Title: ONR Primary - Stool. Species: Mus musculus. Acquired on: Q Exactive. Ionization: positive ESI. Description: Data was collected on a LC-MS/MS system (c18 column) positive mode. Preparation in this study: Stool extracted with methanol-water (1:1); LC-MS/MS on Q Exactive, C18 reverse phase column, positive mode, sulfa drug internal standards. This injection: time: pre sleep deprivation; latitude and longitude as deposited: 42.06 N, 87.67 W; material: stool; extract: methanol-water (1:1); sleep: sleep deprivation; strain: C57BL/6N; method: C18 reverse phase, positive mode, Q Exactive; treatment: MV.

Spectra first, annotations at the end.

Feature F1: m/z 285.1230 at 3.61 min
[285.123, 100] = C16H17N2O3+ (precursor);[243.114, 51] = C14H15N2O2+ (loss of C2H2O);[257.129, 34] = C15H17N2O2+ (loss of CO);[229.096, 11];[219.138, 9];[267.140, 6];[66.935, 5]
Feature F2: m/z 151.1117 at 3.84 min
[151.112, 100] = C10H15O+ (precursor);[81.070, 12] = C6H9+ (loss of C4H6O);[95.085, 10] = C7H11+ (loss of C3H4O);[95.049, 9] = C6H7O+ (loss of C4H8);[105.070, 7] = C8H9+ (loss of C2H6O);[67.055, 7] = C5H7+ (loss of C5H8O);[109.066, 7];[109.101, 5] = C8H13+ (loss of C2H2O);[76.953, 5]
Feature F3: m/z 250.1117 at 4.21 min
[182.049, 100] = C6H8N5S+ (loss of C5H8);[250.112, 43] = C11H16N5S+ (precursor);[194.049, 16] = C7H8N5S+ (loss of C4H8);[69.070, 13] = C5H9+;[134.046, 4] = C5H4N5+;[183.053, 3];[165.023, 2]
Feature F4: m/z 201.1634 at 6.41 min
[201.164, 100] = C15H21+ (precursor);[159.117, 30] = C12H15+ (loss of C3H6);[145.101, 23] = C11H13+ (loss of C4H8);[105.070, 6] = C8H9+ (loss of C7H12);[92.066, 5];[99.860, 4]

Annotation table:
F1 (285.1230): Composition C16H17N2O3+; not identified further. (p = 0.99)
F2 (151.1117): Composition C10H15O+; not identified further.
Chance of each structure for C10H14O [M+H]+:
Carvone, C=C(C)C1CC=C(C)C(=O)C1, p=23%
other, p=77%
F3 (250.1117): Composition C11H16N5S+; not identified further. (p = 1.00)
F4 (201.1634): Composition C15H21+; not identified further.
